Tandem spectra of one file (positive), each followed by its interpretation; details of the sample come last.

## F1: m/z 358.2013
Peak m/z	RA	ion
206.118	100	C12H16NO2+
59.061	67
358.201	56	C21H28NO4+ (precursor)
151.075	27	C9H11O2+
189.091	23	C12H13O2+
102.128	11	C6H16N+
207.121	9
327.159	7	C20H23O4+ loss of CH5N
88.113	7	C5H14N+
74.097	7	C4H12N+
ID: Composition C21H28NO4+; not identified further. Class: Isoquinolines and derivatives. It comes off at 45 s.

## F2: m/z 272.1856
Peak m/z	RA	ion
272.185	100	C14H26NO4+ (precursor)
58.066	86	C3H8N+
226.082	57
59.061	43
88.113	41	C5H14N+
150.066	31
96.922	30
128.071	29	C6H10NO2+
123.117	27	C9H15+
140.107	24	C8H14NO+
ID: Likely formula C14H25NO4 ([M+H]+, ion C14H26NO4+). It comes off at 46 s.
Possible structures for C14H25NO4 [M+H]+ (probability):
CC1(C)CC(OC(=O)CCCC(=O)O)CC(C)(C)N1: 0.28
COC(=O)CCC(=O)OC1CC(C)(C)NC(C)(C)C1: 0.21
none of these: 0.51

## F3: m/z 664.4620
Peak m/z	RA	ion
89.060	100	C4H9O2+
664.463	69	C34H66NO11+ (precursor)
133.086	51	C6H13O3+
57.071	41	C4H9+
647.436	34	C34H63O11+ loss of NH3
277.216	30	C18H29O2+
583.256	27
233.190	23	C16H25O+
87.045	23	C4H7O2+
297.124	22	C14H19NO6+•
ID: Composition C34H66NO11+; not identified further. It comes off at 67 s.

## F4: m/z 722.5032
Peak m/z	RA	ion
89.060	100	C4H9O2+
722.505	64	C37H72NO12+ (precursor)
133.086	50	C6H13O3+
71.086	33	C5H11+
705.478	28	C37H69O12+ loss of NH3
291.232	27	C19H31O2+
247.206	22	C17H27O+
87.045	22	C4H7O2+
85.102	19	C6H13+
59.061	18
ID: Composition C37H72NO12+; not identified further. Class: Phenol ethers. It comes off at 73 s.

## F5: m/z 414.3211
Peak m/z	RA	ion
271.154	100	C14H23O5+
121.065	60	C8H9O+
89.060	43
71.086	37	C5H11+
119.086	36	C9H11+
397.295	31	C23H41O5+ loss of NH3
165.091	28	C10H13O2+
85.102	21	C6H13+
59.061	18
133.086	16
ID: Composition C23H44NO5+; not identified further. It comes off at 87 s.

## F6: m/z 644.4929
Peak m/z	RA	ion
89.060	100	C4H9O2+
133.086	45	C6H13O3+
644.494	30	C32H70NO11+ (precursor)
459.281	22	C20H43O11+
627.468	16	C32H67O11+ loss of NH3
71.086	14	C5H11+
177.112	13	C8H17O4+
57.071	11	C4H9+
85.102	9	C6H13+
87.045	7	C4H7O2+
ID: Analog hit: Polidocanol | CCCCCCCCCCCCOCCOCCOCCOCCOCCOCCOCCOCCOCCO | [M+NH4]+ | delta +44.0262 | +C2H4O. Ion C32H70NO11+, neutral C32H66O11. The link is tentative. It comes off at 91 s.

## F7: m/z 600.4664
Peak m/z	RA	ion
89.060	100	C4H9O2+
133.086	45	C6H13O3+
600.468	27	C30H66NO10+ (precursor)
415.254	26	C18H39O10+
115.123	20
583.442	19	C30H63O10+ loss of NH3
116.144	17
72.082	16
177.112	14	C8H17O4+
71.086	14	C5H11+
ID: Composition C30H66NO10+; not identified further. Class: Organooxygen compounds. It comes off at 93 s.

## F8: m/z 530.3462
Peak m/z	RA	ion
133.101	100	C10H13+
149.096	24	C10H13O+
189.112	18	C9H17O4+
171.102	14	C9H15O3+
485.291	14	C29H41O6+ loss of C2H7N
91.055	11	C7H7+
85.065	10	C5H9O+
337.201	10	C19H29O5+
153.091	9	C9H13O2+
111.081	7	C7H11O+
ID: Likely formula C31H44O6 ([M+NH4]+, ion C31H48NO6+). Class: Benzene and substituted derivatives. It comes off at 95 s.

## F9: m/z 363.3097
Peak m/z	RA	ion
89.060	100
195.123	51	C8H19O5+
201.149	38
133.086	36
57.071	29	C4H9+
151.097	20	C6H15O4+
71.086	13	C5H11+
202.151	12
127.112	12
327.252	10
ID: Level 3: related to the [M+H]+ ion of Triethylene Glycol Monododecyl Ether, CCCCCCCCCCCCOCCOCCOCCO, with +C2H4O (+44.0262 Da). Ion C20H43O5+, neutral C20H42O5. The scaffold is a hypothesis. It comes off at 100 s.

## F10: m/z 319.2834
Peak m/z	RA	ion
89.060	100
151.097	37	C6H15O4+
71.086	22	C5H11+
57.071	20	C4H9+
85.102	16	C6H13+
301.143	14
133.086	12
107.071	4	C4H11O3+
81.071	4
256.263	3
ID: Level 2: Triethylene Glycol Monododecyl Ether | C18H38O4 | [M+H]+ | CCCCCCCCCCCCOCCOCCOCCO Branching and double-bond position are not determined by this spectrum. It comes off at 105 s.

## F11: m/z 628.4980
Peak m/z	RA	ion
89.060	100	C4H9O2+
133.086	50	C6H13O3+
415.254	47	C18H39O10+
628.500	20	C32H70NO10+ (precursor)
177.112	14	C8H17O4+
416.258	7
87.045	6	C4H7O2+
134.089	2
221.139	2
90.064	2
ID: Likely formula C32H66O10 ([M+NH4]+, ion C32H70NO10+). Class: Organooxygen compounds. It comes off at 116 s.
Possible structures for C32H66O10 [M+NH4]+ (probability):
CCCCCCCCCCCCCCOCCOCCOCCOCCOCCOCCOCCOCCOCCO: 0.29
CCCCCCCCCCCCC(C)OCCOCCOCCOCCOCCOCCOCCOCCOCCO (in silico): 0.04
none of these: 0.67

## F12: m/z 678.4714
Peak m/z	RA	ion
184.073	100	C5H15NO4P+
86.097	19	C5H12N+
678.469	18	C35H69NO9P+ (precursor)
125.000	10	C2H6O4P+
59.061	5
60.082	4
185.077	3
104.107	3
ID: Composition C35H69NO9P+; not identified further. Class: Glycerophospholipids. It comes off at 159 s.

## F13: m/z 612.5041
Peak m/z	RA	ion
89.060	100
59.061	48
133.086	42
595.478	37	C32H67O9+ loss of NH3
612.505	32	C32H70NO9+ (precursor)
71.086	28	C5H11+
57.071	23	C4H9+
85.102	20	C6H13+
177.113	15
88.113	8
ID: Likely formula C32H66O9 ([M+NH4]+, ion C32H70NO9+). Class: Organooxygen compounds. It comes off at 189 s.
Possible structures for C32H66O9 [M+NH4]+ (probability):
CCCCCCCCCCCCCCCCOCCOCCOCCOCCOCCOCCOCCOCCO: 0.49
none of these: 0.51

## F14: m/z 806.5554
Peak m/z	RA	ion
184.073	100	C5H15NO4P+
86.097	16	C5H12N+
125.000	10	C2H6O4P+
806.554	8	C42H81NO11P+ (precursor)
185.077	5
60.082	4	C3H10N+
ID: Composition C42H81NO11P+; not identified further. Class: Glycerophospholipids. It comes off at 201 s.

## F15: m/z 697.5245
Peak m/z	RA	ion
697.525	100	C37H75N2NaO6P+ (precursor)
514.460	72
638.452	47	C34H66NNaO6P+ loss of C3H9N
146.982	41
86.097	40	C5H12N+
515.463	17
59.061	14	C2H7N2+
639.450	8	C33H65N2NaO6P+ loss of C4H10
88.113	7	C5H14N+
474.466	7
ID: Composition C37H75N2NaO6P+; not identified further. Class: Sphingolipids. It comes off at 327 s.

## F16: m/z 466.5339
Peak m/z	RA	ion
466.535	100	C32H68N+ (precursor)
74.097	15	C4H12N+
75.100	4
214.253	4	C14H32N+
59.061	3
57.071	2	C4H9+
71.086	2	C5H11+
270.316	2	C18H40N+
73.029	1
85.102	1	C6H13+
ID: Composition C32H68N+; not identified further. Class: Organonitrogen compounds. It comes off at 339 s.

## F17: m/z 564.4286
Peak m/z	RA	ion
120.996	100	C3H5O3S+
102.985	32	C3H3O2S+
193.017	18	C6H9O5S+
289.183	12
336.248	11
211.027	9	C6H11O6S+
71.086	9	C5H11+
57.071	8	C4H9+
379.215	8	C18H35O6S+
85.102	7	C6H13+
ID: Likely formula C30H58O6S ([M+NH4]+, ion C30H62NO6S+). It comes off at 363 s.
Possible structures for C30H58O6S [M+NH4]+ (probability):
Propanoic acid, 3,3'-sulfonylbis-, didodecyl ester, CCCCCCCCCCCCOC(=O)CCS(=O)(=O)CCC(=O)OCCCCCCCCCCCC: 0.50
CC(C)CCCCCCCCCOC(=O)CCS(=O)(=O)CCC(=O)OCCCCCCCCCC(C)C (in silico): 0.04
none of these: 0.46

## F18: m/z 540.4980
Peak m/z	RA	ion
85.029	100	C4H5O2+
540.498	59	C33H66NO4+ (precursor)
60.082	10	C3H10N+
59.061	8
71.086	3
144.102	3
57.071	2
ID: Composition C33H66NO4+; not identified further. It comes off at 384 s.

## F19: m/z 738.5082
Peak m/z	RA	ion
184.073	100	C5H15NO4P+
597.487	32
59.061	13
598.486	12
86.097	10	C5H12N+
125.000	10	C2H6O4P+
102.128	9	C6H16N+
95.086	9	C7H11+
313.273	8	C19H37O3+
554.471	8
ID: Composition C41H73NO8P+; not identified further. It comes off at 400 s.

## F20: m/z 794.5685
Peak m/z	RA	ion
184.073	100	C5H15NO4P+
86.097	20	C5H12N+
125.000	11	C2H6O4P+
794.570	9	C45H81NO8P+ (precursor)
185.077	6
60.082	4
725.558	3
726.560	3
542.490	2
ID: Composition C45H81NO8P+; not identified further. Class: Glycerophospholipids. It comes off at 418 s.

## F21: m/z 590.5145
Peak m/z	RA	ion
81.070	100	C6H9+
95.086	94	C7H11+
67.055	81	C5H7+
279.232	57	C18H31O2+
293.247	42	C19H33O2+
573.486	38	C37H65O4+ loss of NH3
109.101	35	C8H13+
59.061	33
69.071	24	C5H9+
93.071	21	C7H9+
ID: Likely formula C37H64O4 ([M+NH4]+, ion C37H68NO4+). It comes off at 461 s.

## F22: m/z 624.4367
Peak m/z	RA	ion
624.436	100	C30H58ClF3N7O+ (precursor)
588.460	26	C30H57F3N7O+ loss of HCl
59.061	26	C2H7N2+
589.463	3
88.113	2	C5H14N+
95.086	2	C7H11+
264.115	2
57.071	1	C4H9+
385.226	1	C18H33ClF3N2O+
90.977	1
ID: Formula only (level 4): C30H57ClF3N7O, [M+H]+. It comes off at 592 s.

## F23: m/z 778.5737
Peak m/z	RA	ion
387.289	100	C25H39O3+
59.061	76
116.144	76	C7H18N+
184.073	55	C5H15NO4P+
67.055	51	C5H7+
392.294	47
93.070	40	C7H9+
361.274	38	C23H37O3+
91.055	37	C7H7+
79.055	34	C6H7+
ID: Composition C45H81NO7P+; not identified further. Class: Glycerophospholipids. It comes off at 609 s.

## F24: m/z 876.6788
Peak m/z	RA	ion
184.073	100	C5H15NO4P+
86.097	20	C5H12N+
876.683	13	C52H95NO7P+ (precursor)
125.000	10	C2H6O4P+
809.649	9	C48H90O7P+ loss of C4H5N
626.584	6
185.077	4
146.981	2
81.071	2
817.655	2
ID: [M+H]+ of PC O-44:6, C52H94NO7P. It comes off at 657 s.

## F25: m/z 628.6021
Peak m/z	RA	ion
262.253	100	C18H32N+
264.268	68	C18H34N+
628.601	37	C42H78NO2+ (precursor)
82.066	18	C5H8N+
280.263	11	C18H34NO+
81.070	11	C6H9+
95.086	10	C7H11+
57.071	9	C4H9+
263.257	9
610.595	9	C42H76NO+ loss of H2O
ID: Lipid: Cer 42:3;O2 (C42H79NO3, [M+H-H2O]+). Only the total of carbons and double bonds is known. It comes off at 666 s.

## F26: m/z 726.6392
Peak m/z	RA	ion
369.352	100	C27H45+
59.061	60
88.113	36
370.353	26
359.220	21	C22H31O4+
95.086	20	C7H11+
147.117	19	C11H15+
161.133	17	C12H17+
726.635	15	C47H84NO4+ (precursor)
135.118	11	C10H15+
ID: Composition C47H84NO4+; not identified further. Class: Steroids and steroid derivatives. It comes off at 674 s.

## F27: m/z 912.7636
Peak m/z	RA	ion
81.070	100	C6H9+
67.055	75	C5H7+
95.086	73	C7H11+
877.728	68	C57H97O6+ loss of H2O + NH3
93.070	57	C7H9+
259.205	47	C18H27O+
79.055	41	C6H7+
105.070	41	C8H9+
107.086	37	C8H11+
109.101	36	C8H13+
ID: Composition C57H102NO7+; not identified further. It comes off at 691 s.

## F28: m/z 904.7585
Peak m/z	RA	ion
81.071	100	C6H9+
95.086	86	C7H11+
67.055	79	C5H7+
575.504	55	C37H67O4+
93.070	52	C7H9+
293.211	47	C18H29O3+
79.055	44	C6H7+
69.071	42	C5H9+
83.086	40	C6H11+
109.102	39	C8H13+
ID: Composition C55H102NO8+; not identified further. It comes off at 695 s.

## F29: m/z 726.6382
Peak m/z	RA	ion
369.351	100	C27H45+
88.113	27
147.117	19	C11H15+
161.133	18	C12H17+
95.086	15	C7H11+
109.101	14	C8H13+
81.070	13	C6H9+
370.355	12
59.061	10
135.117	10	C10H15+
ID: Composition C47H84NO4+; not identified further. Class: Steroids and steroid derivatives. It comes off at 699 s.

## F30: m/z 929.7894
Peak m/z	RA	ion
88.113	100	C5H14N+
81.070	42	C6H9+
95.086	33	C7H11+
67.055	29	C5H7+
631.492	23	C39H67O6+
109.102	22	C8H13+
93.070	21	C7H9+
121.102	20	C9H13+
69.071	19	C5H9+
83.086	17	C6H11+
ID: Composition C57H105N2O7+; not identified further. Another ion of the same compound would help confirm this. It comes off at 699 s.

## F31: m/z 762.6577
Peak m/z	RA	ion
81.071	100	C6H9+
95.086	98	C7H11+
59.061	81
465.394	77	C29H53O4+
489.394	75	C31H53O4+
573.487	66	C37H65O4+
67.055	66	C5H7+
463.378	57	C29H51O4+
57.071	57	C4H9+
467.409	54	C29H55O4+
ID: Composition C47H88NO6+; not identified further. Class: Glycerolipids. It comes off at 714 s.

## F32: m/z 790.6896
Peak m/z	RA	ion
95.086	100	C7H11+
493.425	97	C31H57O4+
81.070	94	C6H9+
491.409	84	C31H55O4+
67.055	70	C5H7+
601.518	63	C39H69O4+
69.071	47	C5H9+
71.086	43	C5H11+
109.102	41	C8H13+
83.086	36	C6H11+
ID: Composition C49H92NO6+; not identified further. Class: Glycerolipids. It comes off at 730 s.

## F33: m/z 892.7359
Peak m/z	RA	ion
81.071	100	C6H9+
95.086	89	C7H11+
67.055	82	C5H7+
93.070	66	C7H9+
399.362	62	C28H47O+
91.055	61	C7H7+
79.055	58	C6H7+
573.486	54	C37H65O4+
105.070	41	C8H9+
121.101	40	C9H13+
ID: Composition C57H98NO6+; not identified further. It comes off at 734 s.

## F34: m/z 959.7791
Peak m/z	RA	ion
88.113	100	C5H14N+
74.097	99	C4H12N+
95.086	22	C7H11+
81.070	20	C6H9+
67.055	14	C5H7+
102.128	13	C6H16N+
881.745	10	C60H97O4+ loss of CH6N2O2
93.070	9	C7H9+
69.071	9	C5H9+
109.102	8	C8H13+
ID: Composition C61H103N2O6+; not identified further. Another ion of the same compound would help confirm this. It comes off at 737 s.

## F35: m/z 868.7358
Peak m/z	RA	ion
81.070	100	C6H9+
67.055	84	C5H7+
95.086	80	C7H11+
571.472	69	C37H63O4+
573.488	52	C37H65O4+
93.070	47	C7H9+
597.487	43	C39H65O4+
121.101	38	C9H13+
109.101	35	C8H13+
69.071	34	C5H9+
ID: Composition C55H98NO6+; not identified further. It comes off at 737 s.

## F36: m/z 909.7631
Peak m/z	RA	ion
88.113	100	C5H14N+
81.071	82	C6H9+
95.086	62	C7H11+
67.055	58	C5H7+
399.361	43
91.936	29
93.070	28	C7H9+
107.086	23	C8H11+
79.055	23	C6H7+
91.055	21	C7H7+
ID: Composition C57H101N2O6+; not identified further. Another ion of the same compound would help confirm this. It comes off at 737 s.

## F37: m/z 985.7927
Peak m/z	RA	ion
88.113	100	C5H14N+
95.086	47	C7H11+
81.071	37	C6H9+
74.097	28	C4H12N+
102.128	26	C6H16N+
653.490	26
651.472	24	C40H63N2O5+
109.102	24	C8H13+
605.549	20
71.086	20	C5H11+
ID: Composition C63H105N2O6+; not identified further. Another ion of the same compound would help confirm this. It comes off at 742 s.

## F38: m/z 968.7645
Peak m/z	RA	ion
623.503	100	C41H67O4+
91.055	49	C7H7+
81.071	37	C6H9+
95.086	36	C7H11+
79.055	36	C6H7+
67.055	34	C5H7+
93.070	31	C7H9+
624.506	26
88.113	25
131.086	24	C10H11+
ID: Composition C63H102NO6+; not identified further. Class: Glycerolipids. It comes off at 744 s.

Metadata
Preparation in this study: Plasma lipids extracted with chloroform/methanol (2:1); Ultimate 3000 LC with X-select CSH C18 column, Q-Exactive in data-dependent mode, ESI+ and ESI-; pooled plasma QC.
Run type: pooled QC
Study: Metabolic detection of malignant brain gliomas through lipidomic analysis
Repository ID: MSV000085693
